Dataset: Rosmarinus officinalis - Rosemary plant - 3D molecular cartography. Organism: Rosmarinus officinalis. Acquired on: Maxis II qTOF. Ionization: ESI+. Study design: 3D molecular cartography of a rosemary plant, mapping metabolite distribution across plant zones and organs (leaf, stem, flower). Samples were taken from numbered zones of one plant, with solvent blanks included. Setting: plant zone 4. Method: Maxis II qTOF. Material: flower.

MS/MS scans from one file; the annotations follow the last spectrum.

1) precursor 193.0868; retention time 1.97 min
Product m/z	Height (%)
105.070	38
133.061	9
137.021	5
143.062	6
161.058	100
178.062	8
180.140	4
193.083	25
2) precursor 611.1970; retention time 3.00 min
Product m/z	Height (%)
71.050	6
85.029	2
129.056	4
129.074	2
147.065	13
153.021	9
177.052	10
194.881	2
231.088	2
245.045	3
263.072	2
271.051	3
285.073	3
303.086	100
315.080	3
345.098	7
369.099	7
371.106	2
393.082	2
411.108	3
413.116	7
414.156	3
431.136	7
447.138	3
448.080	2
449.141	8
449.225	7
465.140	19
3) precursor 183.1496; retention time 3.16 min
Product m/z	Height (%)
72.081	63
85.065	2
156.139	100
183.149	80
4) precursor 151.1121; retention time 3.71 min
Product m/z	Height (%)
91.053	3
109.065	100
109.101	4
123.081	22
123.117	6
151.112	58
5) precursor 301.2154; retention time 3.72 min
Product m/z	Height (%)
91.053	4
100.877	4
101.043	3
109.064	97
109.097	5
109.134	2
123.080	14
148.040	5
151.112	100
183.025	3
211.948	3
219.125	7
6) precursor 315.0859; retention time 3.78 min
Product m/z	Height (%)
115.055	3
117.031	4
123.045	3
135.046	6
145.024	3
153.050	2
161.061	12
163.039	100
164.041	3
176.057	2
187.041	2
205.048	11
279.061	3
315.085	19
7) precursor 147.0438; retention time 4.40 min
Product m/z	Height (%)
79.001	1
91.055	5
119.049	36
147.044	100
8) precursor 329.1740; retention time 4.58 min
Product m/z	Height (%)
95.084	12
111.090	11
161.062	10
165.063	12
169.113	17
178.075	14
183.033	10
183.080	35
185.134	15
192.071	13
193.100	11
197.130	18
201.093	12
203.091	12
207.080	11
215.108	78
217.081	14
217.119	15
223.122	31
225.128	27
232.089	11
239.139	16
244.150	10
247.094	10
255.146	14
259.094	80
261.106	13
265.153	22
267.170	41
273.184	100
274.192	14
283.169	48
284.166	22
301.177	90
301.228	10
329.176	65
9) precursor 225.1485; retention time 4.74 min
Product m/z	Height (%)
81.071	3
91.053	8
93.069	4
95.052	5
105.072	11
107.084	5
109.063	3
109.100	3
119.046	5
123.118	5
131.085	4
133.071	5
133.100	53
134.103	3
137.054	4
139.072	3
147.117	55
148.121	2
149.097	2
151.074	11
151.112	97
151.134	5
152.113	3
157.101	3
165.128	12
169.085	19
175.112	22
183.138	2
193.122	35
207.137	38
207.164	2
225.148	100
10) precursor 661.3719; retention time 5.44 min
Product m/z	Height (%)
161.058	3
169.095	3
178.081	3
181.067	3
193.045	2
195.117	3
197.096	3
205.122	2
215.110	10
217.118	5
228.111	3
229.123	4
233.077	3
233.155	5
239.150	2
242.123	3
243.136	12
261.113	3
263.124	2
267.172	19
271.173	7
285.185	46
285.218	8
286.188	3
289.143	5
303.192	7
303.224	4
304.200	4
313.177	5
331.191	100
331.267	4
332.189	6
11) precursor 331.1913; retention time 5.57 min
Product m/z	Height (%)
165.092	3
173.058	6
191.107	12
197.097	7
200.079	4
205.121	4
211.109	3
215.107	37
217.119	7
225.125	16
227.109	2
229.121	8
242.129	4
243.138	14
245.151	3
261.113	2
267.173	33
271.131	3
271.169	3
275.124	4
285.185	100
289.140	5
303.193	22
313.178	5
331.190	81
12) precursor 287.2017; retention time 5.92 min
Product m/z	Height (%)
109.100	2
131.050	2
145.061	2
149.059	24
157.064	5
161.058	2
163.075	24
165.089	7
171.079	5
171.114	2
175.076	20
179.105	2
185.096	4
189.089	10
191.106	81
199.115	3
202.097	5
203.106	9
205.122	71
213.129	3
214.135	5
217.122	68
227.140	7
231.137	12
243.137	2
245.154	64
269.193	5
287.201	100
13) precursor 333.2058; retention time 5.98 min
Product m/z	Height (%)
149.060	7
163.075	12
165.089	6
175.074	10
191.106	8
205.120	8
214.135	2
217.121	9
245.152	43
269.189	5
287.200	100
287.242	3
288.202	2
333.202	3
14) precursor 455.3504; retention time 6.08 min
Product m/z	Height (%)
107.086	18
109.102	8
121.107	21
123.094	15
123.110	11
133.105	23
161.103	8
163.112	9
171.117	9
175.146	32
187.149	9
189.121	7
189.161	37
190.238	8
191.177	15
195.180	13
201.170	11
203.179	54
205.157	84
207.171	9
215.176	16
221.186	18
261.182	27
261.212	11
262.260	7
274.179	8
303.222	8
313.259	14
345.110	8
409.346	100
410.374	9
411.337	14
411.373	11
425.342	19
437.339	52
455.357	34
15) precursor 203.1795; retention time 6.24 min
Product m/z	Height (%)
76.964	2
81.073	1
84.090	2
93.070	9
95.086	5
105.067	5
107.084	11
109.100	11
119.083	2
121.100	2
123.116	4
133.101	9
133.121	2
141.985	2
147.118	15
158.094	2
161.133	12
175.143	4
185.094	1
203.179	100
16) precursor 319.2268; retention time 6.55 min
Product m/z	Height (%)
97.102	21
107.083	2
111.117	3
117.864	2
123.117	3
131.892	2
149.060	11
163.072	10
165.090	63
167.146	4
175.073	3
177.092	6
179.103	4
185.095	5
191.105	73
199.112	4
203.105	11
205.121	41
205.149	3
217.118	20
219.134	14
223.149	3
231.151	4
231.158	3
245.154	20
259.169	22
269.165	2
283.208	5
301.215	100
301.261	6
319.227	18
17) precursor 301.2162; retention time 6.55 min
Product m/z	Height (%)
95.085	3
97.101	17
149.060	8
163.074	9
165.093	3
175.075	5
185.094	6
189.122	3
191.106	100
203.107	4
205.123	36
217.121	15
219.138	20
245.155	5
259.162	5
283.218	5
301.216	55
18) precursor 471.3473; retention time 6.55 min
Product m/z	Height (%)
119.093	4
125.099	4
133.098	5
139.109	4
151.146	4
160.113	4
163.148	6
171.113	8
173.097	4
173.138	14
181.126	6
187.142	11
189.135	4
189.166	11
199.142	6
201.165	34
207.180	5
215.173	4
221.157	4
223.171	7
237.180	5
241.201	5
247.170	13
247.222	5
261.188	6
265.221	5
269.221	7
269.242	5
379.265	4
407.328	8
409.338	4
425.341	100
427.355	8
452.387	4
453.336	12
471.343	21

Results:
1 (193.0868): The ion is C11H13O3+. (p = 1.00).
Fragment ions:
  105.070 = C8H9+ (C3H4O3 lost)
  161.058 = C10H9O2+ (CH4O lost)
  193.083 = C11H13O3+ precursor
2 (611.1970): Formula C28H34O15, ion [M+H]+. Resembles Hesperidin (COc1ccc(C2CC(=O)c3c(O)cc(OC4OC(COC5OC(C)C(O)C(O)C5O)C(O)C(O)C4O)cc3O2)cc1O) but not peak for peak; possibly an isomer. Ambiguous: Neohesperidin (COc1ccc(C2CC(=O)c3c(O)cc(OC4OC(CO)C(O)C(O)C4OC4OC(C)C(O)C(O)C4O)cc3O2)cc1O) fits too.
Fragment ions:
  85.029 = C4H5O2+
  147.065 = C6H11O4+
  303.086 = C16H15O6+
  345.098 = C18H17O7+
  449.141 = C22H25O10+
  465.140 = C22H25O11+
3 (183.1496): C10H19N2O+; most likely C10H18N2O as [M+H]+. No structure assigned.
Fragment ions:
  72.081 = C4H10N+
  156.139 = C9H18NO+ (HCN lost)
  183.149 = C10H19N2O+ precursor
4 (151.1121): The ion is C10H15O+.
Fragment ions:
  109.065 = C7H9O+ (C3H6 lost)
  123.081 = C8H11O+ (C2H4 lost)
  123.117 = C9H15+ (CO lost)
  151.112 = C10H15O+ precursor
5 (301.2154): The ion is C20H29O2+.
Fragment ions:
  109.064 = C7H9O+
  123.080 = C8H11O+
  151.112 = C10H15O+
6 (315.0859): C17H15O6+; most likely C17H14O6 as [M+H]+. No structure assigned. (p = 0.92).
Candidates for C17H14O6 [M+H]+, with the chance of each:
  3,4-Dihydroxycinnamoyl-(Z)-2-(3,4-dihydroxyphenyl)ethenol, O=C(C=Cc1ccc(O)c(O)c1)OC=Cc1ccc(O)c(O)c1 (0.07)
  salvianolic acid F, O=C(O)C=Cc1ccc(O)c(O)c1C=Cc1ccc(O)c(O)c1 (0.04)
  not listed (0.89)
Fragment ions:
  161.061 = C10H9O2+
  163.039 = C9H7O3+
  205.048 = C11H9O4+
  315.085 = C17H15O6+ precursor
7 (147.0438): The ion is C9H7O2+.
Fragment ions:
  91.055 = C7H7+ (C2O2 lost)
  119.049 = C8H7O+ (CO lost)
  147.044 = C9H7O2+ precursor
8 (329.1740): The ion is C20H25O4+. (p = 0.95).
Fragment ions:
  95.084 = C7H11+
  183.080 = C13H11O+
  193.100 = C15H13+
  197.130 = C15H17+
  215.108 = C14H15O2+
  225.128 = C16H17O+
  247.094 = C14H15O4+ (C6H10 lost)
  259.094 = C15H15O4+ (C5H10 lost)
  273.184 = C18H25O2+ (C2O2 lost)
  283.169 = C19H23O2+ (CH2O2 lost)
  301.177 = C19H25O3+ (CO lost)
  329.176 = C20H25O4+ precursor
9 (225.1485): C13H21O3+; most likely C13H20O3 as [M+H]+. No structure assigned.
Candidates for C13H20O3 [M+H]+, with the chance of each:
  Methyl jasmonate, CCC=CCC1C(=O)CCC1CC(=O)OC (0.42)
  not listed (0.58)
Fragment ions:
  91.053 = C7H7+
  107.084 = C8H11+
  123.118 = C9H15+
  131.085 = C10H11+ (C3H10O3 lost)
  133.100 = C10H13+ (C3H8O3 lost)
  147.117 = C11H15+ (C2H6O3 lost)
  151.074 = C9H11O2+ (C4H10O lost)
  151.112 = C10H15O+ (C3H6O2 lost)
  165.128 = C11H17O+ (C2H4O2 lost)
  169.085 = C9H13O3+ (C4H8 lost)
  175.112 = C12H15O+ (CH6O2 lost)
  193.122 = C12H17O2+ (CH4O lost)
  207.137 = C13H19O2+ (H2O lost)
  225.148 = C13H21O3+ precursor
10 (661.3719): The ion is C40H53O8+. Class: Prenol lipids. (p = 0.99).
Fragment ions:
  229.123 = C15H17O2+
  233.155 = C15H21O2+
  243.136 = C16H19O2+
  267.172 = C19H23O+
  285.185 = C19H25O2+
  285.218 = C20H29O+
  289.143 = C17H21O4+
  313.177 = C20H25O3+
  331.191 = C20H27O4+
11 (331.1913): C20H26O4, seen as [M+H]+. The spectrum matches carnosol, CC(C)c1cc2c(c(O)c1O)C13CCCC(C)(C)C1CC2OC3=O (MSI level 2).
Fragment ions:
  173.058 = C11H9O2+
  191.107 = C12H15O2+
  197.097 = C14H13O+
  205.121 = C13H17O2+
  215.107 = C14H15O2+
  225.125 = C16H17O+
  229.121 = C15H17O2+
  243.138 = C16H19O2+ (C4H8O2 lost)
  245.151 = C16H21O2+ (C4H6O2 lost)
  261.113 = C15H17O4+ (C5H10 lost)
  267.173 = C19H23O+ (CH2O2 + H2O lost)
  271.131 = C17H19O3+ (C3H8O lost)
  271.169 = C18H23O2+ (C2H4O2 lost)
  285.185 = C19H25O2+ (CH2O2 lost)
  303.193 = C19H27O3+ (CO lost)
  313.178 = C20H25O3+ (H2O lost)
  331.190 = C20H27O4+ precursor
12 (287.2017): The ion is C19H27O2+. Co-elutes with 13, which gives this ion as a fragment: possibly formed in the source.
Fragment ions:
  149.059 = C9H9O2+
  157.064 = C11H9O+
  163.075 = C10H11O2+
  165.089 = C10H13O2+
  171.079 = C12H11O+
  175.076 = C11H11O2+
  185.096 = C13H13O+
  189.089 = C12H13O2+ (C7H14 lost)
  191.106 = C12H15O2+ (C7H12 lost)
  203.106 = C13H15O2+ (C6H12 lost)
  205.122 = C13H17O2+ (C6H10 lost)
  217.122 = C14H17O2+ (C5H10 lost)
  231.137 = C15H19O2+ (C4H8 lost)
  245.154 = C16H21O2+ (C3H6 lost)
  287.201 = C19H27O2+ precursor
13 (333.2058): Putatively Carnosic acid (C20H28O4, [M+H]+): CC(C)c1cc2c(c(O)c1O)C1(C(=O)O)CCCC(C)(C)C1CC2.
Fragment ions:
  149.060 = C9H9O2+
  163.075 = C10H11O2+
  165.089 = C10H13O2+
  175.074 = C11H11O2+
  191.106 = C12H15O2+
  217.121 = C14H17O2+
  245.152 = C16H21O2+ (C4H8O2 lost)
  269.189 = C19H25O+ (CH2O2 + H2O lost)
  287.200 = C19H27O2+ (CH2O2 lost)
  333.202 = C20H29O4+ precursor
14 (455.3504): The ion is C30H47O3+. (p = 1.00).
Candidates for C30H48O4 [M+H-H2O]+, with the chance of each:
  Hederagenin, CC1(C)CCC2(C(=O)O)CCC3(C)C(=CCC4C5(C)CCC(O)C(C)(CO)C5CCC43C)C2C1 (0.08)
  Corosolic acid, CC1CCC2(C(=O)O)CCC3(C)C(=CCC4C5(C)CC(O)C(O)C(C)(C)C5CCC43C)C2C1C (0.04)
  not listed (0.88)
Fragment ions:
  107.086 = C8H11+
  163.112 = C11H15O+
  171.117 = C13H15+
  175.146 = C13H19+
  187.149 = C14H19+
  203.179 = C15H23+
  205.157 = C14H21O+
  261.182 = C17H25O2+
  409.346 = C29H45O+ (CH2O2 lost)
  425.342 = C29H45O2+ (CH2O lost)
  437.339 = C30H45O2+ (H2O lost)
15 (203.1795): The ion is C15H23+.
Fragment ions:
  93.070 = C7H9+
  95.086 = C7H11+
  107.084 = C8H11+ (C7H12 lost)
  109.100 = C8H13+ (C7H10 lost)
  121.100 = C9H13+ (C6H10 lost)
  123.116 = C9H15+ (C6H8 lost)
  133.101 = C10H13+ (C5H10 lost)
  147.118 = C11H15+ (C4H8 lost)
  161.133 = C12H17+ (C3H6 lost)
  203.179 = C15H23+ precursor
16 (319.2268): The ion is C20H31O3+.
Fragment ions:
  97.102 = C7H13+
  149.060 = C9H9O2+
  165.090 = C10H13O2+
  177.092 = C11H13O2+
  191.105 = C12H15O2+
  203.105 = C13H15O2+
  205.121 = C13H17O2+
  245.154 = C16H21O2+ (C4H10O lost)
  259.169 = C17H23O2+ (C3H8O lost)
  301.215 = C20H29O2+ (H2O lost)
  319.227 = C20H31O3+ precursor
17 (301.2162): The ion is C20H29O2+. Class: Prenol lipids.
Candidates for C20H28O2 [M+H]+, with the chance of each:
  Sugiol, CC(C)c1cc2c(cc1O)C1(C)CCCC(C)(C)C1CC2=O (0.08)
  CC(C)C1=CC2=C(C(=O)C1=O)C1(C)CCCC(C)(C)C1CC2 (0.04)
  not listed (0.88)
Fragment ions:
  97.101 = C7H13+
  149.060 = C9H9O2+
  163.074 = C10H11O2+
  175.075 = C11H11O2+
  185.094 = C13H13O+
  191.106 = C12H15O2+
  205.123 = C13H17O2+ (C7H12 lost)
  217.121 = C14H17O2+ (C6H12 lost)
  219.138 = C14H19O2+ (C6H10 lost)
  245.155 = C16H21O2+ (C4H8 lost)
  301.216 = C20H29O2+ precursor
18 (471.3473): The ion is C30H47O4+. (p = 0.99).
Fragment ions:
  163.148 = C12H19+
  201.165 = C15H21+
  223.171 = C14H23O2+
  247.170 = C16H23O2+
  407.328 = C29H43O+ (CH2O2 + H2O lost)
  425.341 = C29H45O2+ (CH2O2 lost)
  427.355 = C29H47O2+ (CO2 lost)
  453.336 = C30H45O3+ (H2O lost)
  471.343 = C30H47O4+ precursor
